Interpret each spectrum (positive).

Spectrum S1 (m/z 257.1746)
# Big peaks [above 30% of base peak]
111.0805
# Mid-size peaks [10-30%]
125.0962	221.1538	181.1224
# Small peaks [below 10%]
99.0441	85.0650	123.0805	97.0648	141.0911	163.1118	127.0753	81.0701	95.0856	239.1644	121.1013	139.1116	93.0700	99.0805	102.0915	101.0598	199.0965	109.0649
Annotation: Composition C14H25O4+; not identified further. It comes off at 2.1 min.
Assigned peaks: 81.0701: C6H9+ loss of C8H16O4 | 85.0650: C5H9O+ loss of C9H16O3 | 93.0700: C7H9+ loss of C7H16O4 | 95.0856: C7H11+ loss of C7H14O4 | 97.0648: C6H9O+ loss of C8H16O3 | 99.0441: C5H7O2+ loss of C9H18O2 | 99.0805: C6H11O+ loss of C8H14O3 | 101.0598: C5H9O2+ loss of C9H16O2 | 109.0649: C7H9O+ loss of C7H16O3 | 111.0805: C7H11O+ loss of C7H14O3 | 127.0753: C7H11O2+ loss of C7H14O2 | 139.1116: C9H15O+ loss of C5H10O3 | 141.0911: C8H13O2+ loss of C6H12O2 | 163.1118: C11H15O+ loss of C3H10O3 | 181.1224: C11H17O2+ loss of C3H8O2 | 199.0965: C10H15O4+ loss of C4H10 | 221.1538: C14H21O2+ loss of 2 H2O | 239.1644: C14H23O3+ loss of H2O

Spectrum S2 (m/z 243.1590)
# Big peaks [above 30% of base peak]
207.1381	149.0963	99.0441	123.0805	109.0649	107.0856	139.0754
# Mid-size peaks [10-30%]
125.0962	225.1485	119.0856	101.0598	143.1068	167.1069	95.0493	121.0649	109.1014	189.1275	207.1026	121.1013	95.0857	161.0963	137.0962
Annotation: Composition C13H23O4+; not identified further. It comes off at 2.1 min.
Assigned peaks: 95.0493: C6H7O+ loss of C7H16O3 | 95.0857: C7H11+ loss of C6H12O4 | 99.0441: C5H7O2+ loss of C8H16O2 | 101.0598: C5H9O2+ loss of C8H14O2 | 107.0856: C8H11+ loss of C5H12O4 | 109.0649: C7H9O+ loss of C6H14O3 | 109.1014: C8H13+ loss of C5H10O4 | 119.0856: C9H11+ loss of C4H12O4 | 121.0649: C8H9O+ loss of C5H14O3 | 137.0962: C9H13O+ loss of C4H10O3 | 139.0754: C8H11O2+ loss of C5H12O2 | 143.1068: C8H15O2+ loss of C5H8O2 | 149.0963: C10H13O+ loss of C3H10O3 | 161.0963: C11H13O+ loss of C2H10O3 | 167.1069: C10H15O2+ loss of C3H8O2 | 189.1275: C13H17O+ loss of 3 H2O | 207.1381: C13H19O2+ loss of 2 H2O | 225.1485: C13H21O3+ loss of H2O

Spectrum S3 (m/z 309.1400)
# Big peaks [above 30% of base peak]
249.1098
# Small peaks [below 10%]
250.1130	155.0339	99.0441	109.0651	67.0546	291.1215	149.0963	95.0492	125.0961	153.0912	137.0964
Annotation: Unassigned. It comes off at 2.0 min.

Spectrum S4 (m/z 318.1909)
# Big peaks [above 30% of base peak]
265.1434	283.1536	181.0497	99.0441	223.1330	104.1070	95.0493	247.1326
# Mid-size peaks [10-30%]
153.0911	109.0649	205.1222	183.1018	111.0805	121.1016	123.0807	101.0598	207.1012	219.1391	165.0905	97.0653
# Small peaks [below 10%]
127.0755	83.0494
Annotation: Composition C15H28NO6+; not identified further. It comes off at 2.1 min.
Assigned peaks: 83.0494: C5H7O+ | 95.0493: C6H7O+ | 97.0653: C6H9O+ | 99.0441: C5H7O2+ | 101.0598: C5H9O2+ | 109.0649: C7H9O+ | 111.0805: C7H11O+ | 127.0755: C7H11O2+ loss of C8H17NO4 | 153.0911: C9H13O2+ loss of C6H15NO4 | 165.0905: C10H13O2+ loss of C5H15NO4 | 183.1018: C10H15O3+ loss of C5H13NO3 | 205.1222: C13H17O2+ loss of C2H11NO4 | 207.1012: C12H15O3+ loss of C3H13NO3 | 219.1391: C14H19O2+ loss of CH9NO4 | 223.1330: C13H19O3+ loss of C2H9NO3 | 247.1326: C15H19O3+ loss of H9NO3 | 265.1434: C15H21O4+ loss of 2 H2O + NH3 | 283.1536: C15H23O5+ loss of H2O + NH3

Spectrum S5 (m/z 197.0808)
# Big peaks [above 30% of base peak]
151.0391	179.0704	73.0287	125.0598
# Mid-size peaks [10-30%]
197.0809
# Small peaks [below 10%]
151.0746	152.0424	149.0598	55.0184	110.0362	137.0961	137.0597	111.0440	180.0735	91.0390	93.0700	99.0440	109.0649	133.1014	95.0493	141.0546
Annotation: Composition C10H13O4+; not identified further. Likely class: Organooxygen compounds. It comes off at 1.9 min.
Assigned peaks: 73.0287: C3H5O2+ loss of C7H8O2 | 125.0598: C7H9O2+ loss of C3H4O2 | 151.0391: C8H7O3+ loss of C2H6O | 151.0746: C9H11O2+ loss of CH2O2 | 179.0704: C10H11O3+ loss of H2O | 197.0809: C10H13O4+ (precursor)

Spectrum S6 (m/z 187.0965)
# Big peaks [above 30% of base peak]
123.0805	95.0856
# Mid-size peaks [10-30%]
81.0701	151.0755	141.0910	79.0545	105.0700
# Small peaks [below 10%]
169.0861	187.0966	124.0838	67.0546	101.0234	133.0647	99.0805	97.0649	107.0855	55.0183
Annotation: Composition C9H15O4+; not identified further. It comes off at 2.0 min.
Assigned peaks: 79.0545: C6H7+ loss of C3H8O4 | 81.0701: C6H9+ loss of C3H6O4 | 95.0856: C7H11+ loss of C2H4O4 | 105.0700: C8H9+ loss of CH6O4 | 141.0910: C8H13O2+ loss of CH2O2 | 151.0755: C9H11O2+ loss of 2 H2O | 169.0861: C9H13O3+ loss of H2O | 187.0966: C9H15O4+ (precursor)

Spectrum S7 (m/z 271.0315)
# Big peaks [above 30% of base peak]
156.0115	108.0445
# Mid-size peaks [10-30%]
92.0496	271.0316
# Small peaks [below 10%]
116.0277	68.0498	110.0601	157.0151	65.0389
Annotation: Neutral formula C9H10N4O2S2 ([M+H]+); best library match sulfamethizole, SMILES Cc1nnc(NS(=O)(=O)c2ccc(N)cc2)s1. A positional isomer or stereoisomer could give the same spectrum. It comes off at 2.1 min.
Assigned peaks: 92.0496: C6H6N+ (*c1ccc(N)cc1) | 108.0445: C6H6NO+ loss of C3H5N3OS2 | 110.0601: C6H8NO+ loss of C3H3N3OS2 | 116.0277: C3H6N3S+ loss of C6H5NO2S | 156.0115: C6H6NO2S+ (*S(=O)(=O)c1ccc(N)cc1) | 271.0316: C9H11N4O2S2+ (precursor)

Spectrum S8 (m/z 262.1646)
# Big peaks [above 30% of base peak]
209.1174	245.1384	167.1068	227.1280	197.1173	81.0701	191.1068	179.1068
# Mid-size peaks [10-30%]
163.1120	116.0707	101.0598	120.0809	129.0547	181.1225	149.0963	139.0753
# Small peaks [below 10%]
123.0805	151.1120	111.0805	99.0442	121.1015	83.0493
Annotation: Composition C12H24NO5+; not identified further. It comes off at 1.9 min.
Assigned peaks: 81.0701: C6H9+ loss of C6H15NO5 | 83.0493: C5H7O+ loss of C7H17NO4 | 99.0442: C5H7O2+ loss of C7H17NO3 | 101.0598: C5H9O2+ loss of C7H15NO3 | 111.0805: C7H11O+ loss of C5H13NO4 | 129.0547: C6H9O3+ loss of C6H15NO2 | 139.0753: C8H11O2+ loss of C4H13NO3 | 149.0963: C10H13O+ loss of C2H11NO4 | 151.1120: C10H15O+ loss of C2H9NO4 | 163.1120: C11H15O+ loss of CH9NO4 | 167.1068: C10H15O2+ loss of C2H9NO3 | 179.1068: C11H15O2+ loss of CH9NO3 | 181.1225: C11H17O2+ loss of CH7NO3 | 191.1068: C12H15O2+ loss of H9NO3 | 197.1173: C11H17O3+ loss of CH7NO2 | 209.1174: C12H17O3+ loss of 2 H2O + NH3 | 227.1280: C12H19O4+ loss of H2O + NH3 | 245.1384: C12H21O5+ loss of NH3

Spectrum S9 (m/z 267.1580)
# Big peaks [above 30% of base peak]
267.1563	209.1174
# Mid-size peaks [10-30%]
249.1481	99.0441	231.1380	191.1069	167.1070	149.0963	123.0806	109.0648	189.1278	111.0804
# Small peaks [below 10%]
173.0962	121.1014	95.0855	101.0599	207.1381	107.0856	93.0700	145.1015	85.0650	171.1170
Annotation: Composition C15H23O4+; not identified further. It comes off at 1.9 min.
Assigned peaks: 85.0650: C5H9O+ loss of C10H14O3 | 93.0700: C7H9+ loss of C8H14O4 | 95.0855: C7H11+ loss of C8H12O4 | 99.0441: C5H7O2+ loss of C10H16O2 | 101.0599: C5H9O2+ loss of C10H14O2 | 107.0856: C8H11+ loss of C7H12O4 | 109.0648: C7H9O+ loss of C8H14O3 | 111.0804: C7H11O+ loss of C8H12O3 | 145.1015: C11H13+ loss of C4H10O4 | 149.0963: C10H13O+ loss of C5H10O3 | 167.1070: C10H15O2+ loss of C5H8O2 | 171.1170: C13H15+ loss of C2H8O4 | 173.0962: C12H13O+ loss of C3H10O3 | 189.1278: C13H17O+ loss of C2H6O3 | 191.1069: C12H15O2+ loss of C3H8O2 | 207.1381: C13H19O2+ loss of C2H4O2 | 209.1174: C12H17O3+ loss of C3H6O | 231.1380: C15H19O2+ loss of 2 H2O | 249.1481: C15H21O3+ loss of H2O | 267.1563: C15H23O4+ (precursor)

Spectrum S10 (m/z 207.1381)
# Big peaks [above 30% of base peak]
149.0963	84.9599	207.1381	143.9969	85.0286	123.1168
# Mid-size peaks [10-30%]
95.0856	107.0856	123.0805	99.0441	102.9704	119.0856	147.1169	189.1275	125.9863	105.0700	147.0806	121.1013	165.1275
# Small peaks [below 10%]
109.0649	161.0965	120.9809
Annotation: Composition C13H19O2+; not identified further. It comes off at 1.9 min.
Assigned peaks: 85.0286: C4H5O2+ loss of C9H14 | 95.0856: C7H11+ loss of C6H8O2 | 99.0441: C5H7O2+ loss of C8H12 | 105.0700: C8H9+ loss of C5H10O2 | 107.0856: C8H11+ loss of C5H8O2 | 109.0649: C7H9O+ loss of C6H10O | 119.0856: C9H11+ loss of C4H8O2 | 123.1168: C9H15+ loss of C4H4O2 | 147.0806: C10H11O+ loss of C3H8O | 147.1169: C11H15+ loss of C2H4O2 | 149.0963: C10H13O+ loss of C3H6O | 161.0965: C11H13O+ loss of C2H6O | 165.1275: C11H17O+ loss of C2H2O | 189.1275: C13H17O+ loss of H2O | 207.1381: C13H19O2+ (precursor)

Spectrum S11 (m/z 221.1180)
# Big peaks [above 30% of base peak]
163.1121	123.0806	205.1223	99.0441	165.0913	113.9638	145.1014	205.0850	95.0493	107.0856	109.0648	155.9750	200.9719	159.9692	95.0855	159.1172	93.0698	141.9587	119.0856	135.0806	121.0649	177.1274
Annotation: Composition C13H17O3+; not identified further. It comes off at 2.0 min.
Assigned peaks: 93.0698: C7H9+ loss of C6H8O3 | 95.0493: C6H7O+ loss of C7H10O2 | 95.0855: C7H11+ loss of C6H6O3 | 99.0441: C5H7O2+ loss of C8H10O | 107.0856: C8H11+ loss of C5H6O3 | 109.0648: C7H9O+ loss of C6H8O2 | 119.0856: C9H11+ loss of C4H6O3 | 121.0649: C8H9O+ loss of C5H8O2 | 135.0806: C9H11O+ loss of C4H6O2 | 145.1014: C11H13+ loss of C2H4O3 | 159.1172: C12H15+ loss of CH2O3 | 163.1121: C11H15O+ loss of C2H2O2 | 165.0913: C10H13O2+ loss of C3H4O | 177.1274: C12H17O+ loss of CO2

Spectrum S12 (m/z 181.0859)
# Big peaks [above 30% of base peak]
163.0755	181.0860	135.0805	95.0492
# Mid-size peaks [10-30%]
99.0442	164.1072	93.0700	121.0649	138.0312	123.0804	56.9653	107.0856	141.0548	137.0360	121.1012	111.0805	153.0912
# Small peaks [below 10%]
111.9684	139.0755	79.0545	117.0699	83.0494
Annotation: Composition C10H13O3+; not identified further. It comes off at 1.9 min.
Assigned peaks: 79.0545: C6H7+ loss of C4H6O3 | 83.0494: C5H7O+ loss of C5H6O2 | 93.0700: C7H9+ loss of C3H4O3 | 95.0492: C6H7O+ loss of C4H6O2 | 99.0442: C5H7O2+ loss of C5H6O | 107.0856: C8H11+ loss of C2H2O3 | 111.0805: C7H11O+ loss of C3H2O2 | 117.0699: C9H9+ loss of CH2O2 + H2O | 121.0649: C8H9O+ loss of C2H4O2 | 135.0805: C9H11O+ loss of CH2O2 | 138.0312: C7H6O3+• | 139.0755: C8H11O2+ loss of C2H2O | 141.0548: C7H9O3+ loss of C3H4 | 153.0912: C9H13O2+ loss of CO | 163.0755: C10H11O2+ loss of H2O | 181.0860: C10H13O3+ (precursor)

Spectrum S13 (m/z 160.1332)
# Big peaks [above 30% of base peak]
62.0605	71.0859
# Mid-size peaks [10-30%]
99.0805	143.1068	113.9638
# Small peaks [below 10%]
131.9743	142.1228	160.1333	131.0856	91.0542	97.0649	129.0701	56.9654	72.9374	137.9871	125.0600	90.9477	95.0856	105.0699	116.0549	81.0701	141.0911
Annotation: Composition C8H18NO2+; not identified further. Likely class: Organonitrogen compounds. It comes off at 2.1 min.
Assigned peaks: 62.0605: C2H8NO+ loss of C6H10O | 71.0859: C5H11+ loss of C3H7NO2 | 99.0805: C6H11O+ loss of C2H7NO | 142.1228: C8H16NO+ loss of H2O | 143.1068: C8H15O2+ loss of NH3 | 160.1333: C8H18NO2+ (precursor)

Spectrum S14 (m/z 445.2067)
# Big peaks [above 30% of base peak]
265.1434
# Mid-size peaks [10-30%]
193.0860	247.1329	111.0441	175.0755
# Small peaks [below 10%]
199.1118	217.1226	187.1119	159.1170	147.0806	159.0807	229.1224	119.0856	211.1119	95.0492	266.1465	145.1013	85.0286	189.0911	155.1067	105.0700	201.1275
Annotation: Level 2: C21H32O10 | [M+H]+ | CC(C=CC1(O)C2(C)COC1(C)CC(OC1OC(CO)C(O)C(O)C1O)C2)=CC(=O)O Isomers are not excluded. It comes off at 2.1 min.
Assigned peaks: 85.0286: C4H5O2+ | 95.0492: C6H7O+ | 105.0700: C8H9+ | 111.0441: C6H7O2+ | 119.0856: C9H11+ | 145.1013: C11H13+ | 147.0806: C10H11O+ | 159.0807: C11H11O+ | 159.1170: C12H15+ | 175.0755: C11H11O2+ | 187.1119: C13H15O+ | 189.0911: C12H13O2+ | 193.0860: C11H13O3+ | 199.1118: C14H15O+ | 201.1275: C14H17O+ | 211.1119: C15H15O+ | 217.1226: C14H17O2+ | 229.1224: C15H17O2+ | 247.1329: C15H19O3+ loss of C6H14O7 | 265.1434: C15H21O4+ loss of C6H12O6

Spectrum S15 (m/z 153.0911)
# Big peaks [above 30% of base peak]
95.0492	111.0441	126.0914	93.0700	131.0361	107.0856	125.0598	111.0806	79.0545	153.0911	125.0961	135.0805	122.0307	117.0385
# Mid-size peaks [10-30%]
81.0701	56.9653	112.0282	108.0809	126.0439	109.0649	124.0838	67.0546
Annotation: Composition C9H13O2+; not identified further. It comes off at 2.0 min.
Assigned peaks: 67.0546: C5H7+ loss of C4H6O2 | 79.0545: C6H7+ loss of C3H6O2 | 81.0701: C6H9+ loss of C3H4O2 | 93.0700: C7H9+ loss of C2H4O2 | 95.0492: C6H7O+ loss of C3H6O | 107.0856: C8H11+ loss of CH2O2 | 109.0649: C7H9O+ loss of C2H4O | 111.0441: C6H7O2+ loss of C3H6 | 111.0806: C7H11O+ loss of C2H2O | 125.0598: C7H9O2+ loss of C2H4 | 135.0805: C9H11O+ loss of H2O | 153.0911: C9H13O2+ (precursor)

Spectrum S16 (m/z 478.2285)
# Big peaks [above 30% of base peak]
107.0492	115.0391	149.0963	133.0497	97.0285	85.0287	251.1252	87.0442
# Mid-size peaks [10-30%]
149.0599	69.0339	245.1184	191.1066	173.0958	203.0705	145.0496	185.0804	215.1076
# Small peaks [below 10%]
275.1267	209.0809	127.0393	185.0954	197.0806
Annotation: [M+NH4]+ of C21H32O11; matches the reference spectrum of C1(O)(CO)COC(OCC2OC(OC(C)CCc3ccc(O)cc3)C(O)C(O)C2O)C1O. No standard was run, so an isomer is possible. It comes off at 1.9 min.
Assigned peaks: 69.0339: C4H5O+ | 85.0287: C4H5O2+ | 87.0442: C4H7O2+ | 97.0285: C5H5O2+ | 107.0492: C7H7O+ | 115.0391: C5H7O3+ | 127.0393: C6H7O3+ | 133.0497: C5H9O4+ | 145.0496: C6H9O4+ | 149.0599: C9H9O2+ | 149.0963: C10H13O+ | 173.0958: C12H13O+ | 185.0954: C13H13O+ | 191.1066: C12H15O2+ | 203.0705: C12H11O3+ | 215.1076: C14H15O2+ | 245.1184: C15H17O3+

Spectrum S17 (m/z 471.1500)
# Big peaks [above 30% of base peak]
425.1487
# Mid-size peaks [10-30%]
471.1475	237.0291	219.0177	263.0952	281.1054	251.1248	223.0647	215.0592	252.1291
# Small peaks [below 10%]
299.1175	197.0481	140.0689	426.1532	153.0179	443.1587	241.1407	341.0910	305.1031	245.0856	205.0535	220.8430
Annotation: Not annotated. It comes off at 1.9 min.

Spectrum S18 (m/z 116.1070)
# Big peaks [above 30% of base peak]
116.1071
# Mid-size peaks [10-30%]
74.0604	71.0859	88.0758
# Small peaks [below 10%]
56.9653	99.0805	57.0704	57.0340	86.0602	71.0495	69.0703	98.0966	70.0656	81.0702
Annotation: Composition C6H14NO+; not identified further. It comes off at 2.1 min.
Assigned peaks: 57.0340: C3H5O+ loss of C3H9N | 57.0704: C4H9+ loss of C2H5NO | 69.0703: C5H9+ loss of CH5NO | 71.0495: C4H7O+ loss of C2H7N | 71.0859: C5H11+ loss of CH3NO | 74.0604: C3H8NO+ loss of C3H6 | 86.0602: C4H8NO+ loss of C2H6 | 88.0758: C4H10NO+ loss of C2H4 | 99.0805: C6H11O+ loss of NH3 | 116.1071: C6H14NO+ (precursor)

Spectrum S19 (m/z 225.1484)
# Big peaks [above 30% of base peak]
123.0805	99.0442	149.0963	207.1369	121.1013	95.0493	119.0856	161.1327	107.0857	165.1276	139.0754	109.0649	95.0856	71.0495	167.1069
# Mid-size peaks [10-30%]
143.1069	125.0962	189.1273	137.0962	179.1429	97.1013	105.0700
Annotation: Composition C13H21O3+; not identified further. It comes off at 2.0 min.
Assigned peaks: 71.0495: C4H7O+ loss of C9H14O2 | 95.0493: C6H7O+ loss of C7H14O2 | 95.0856: C7H11+ loss of C6H10O3 | 97.1013: C7H13+ loss of C6H8O3 | 99.0442: C5H7O2+ loss of C8H14O | 105.0700: C8H9+ loss of C5H12O3 | 107.0857: C8H11+ loss of C5H10O3 | 109.0649: C7H9O+ loss of C6H12O2 | 119.0856: C9H11+ loss of C4H10O3 | 137.0962: C9H13O+ loss of C4H8O2 | 139.0754: C8H11O2+ loss of C5H10O | 143.1069: C8H15O2+ loss of C5H6O | 149.0963: C10H13O+ loss of C3H8O2 | 161.1327: C12H17+ loss of CH2O2 + H2O | 165.1276: C11H17O+ loss of C2H4O2 | 167.1069: C10H15O2+ loss of C3H6O | 179.1429: C12H19O+ loss of CH2O2 | 189.1273: C13H17O+ loss of 2 H2O

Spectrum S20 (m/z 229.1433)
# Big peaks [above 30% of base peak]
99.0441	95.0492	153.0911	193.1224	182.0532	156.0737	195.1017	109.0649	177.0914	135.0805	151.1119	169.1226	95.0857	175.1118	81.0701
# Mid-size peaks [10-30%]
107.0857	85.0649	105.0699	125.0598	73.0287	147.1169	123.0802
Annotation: Likely formula C12H20O4 ([M+H]+, ion C12H21O4+). It comes off at 2.0 min.
Assigned peaks: 73.0287: C3H5O2+ loss of C9H16O2 | 81.0701: C6H9+ loss of C6H12O4 | 85.0649: C5H9O+ loss of C7H12O3 | 95.0492: C6H7O+ loss of C6H14O3 | 95.0857: C7H11+ loss of C5H10O4 | 99.0441: C5H7O2+ loss of C7H14O2 | 105.0699: C8H9+ loss of C4H12O4 | 107.0857: C8H11+ loss of C4H10O4 | 109.0649: C7H9O+ loss of C5H12O3 | 125.0598: C7H9O2+ loss of C5H12O2 | 135.0805: C9H11O+ loss of C3H10O3 | 147.1169: C11H15+ loss of CH6O4 | 151.1119: C10H15O+ loss of C2H6O3 | 153.0911: C9H13O2+ loss of C3H8O2 | 169.1226: C10H17O2+ loss of C2H4O2 | 175.1118: C12H15O+ loss of 3 H2O | 177.0914: C11H13O2+ loss of CH8O2 | 193.1224: C12H17O2+ loss of 2 H2O | 195.1017: C11H15O3+ loss of CH6O

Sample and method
Sample origin: Homo sapiens
Mass spectrometer: Q Exactive
Run details: clinical group: healthy; method: C18 positive ESI, Q Exactive; extract: ethanol-water (9:1); material: nasal cavity
Dataset: Amerindians UrbanizationGradient
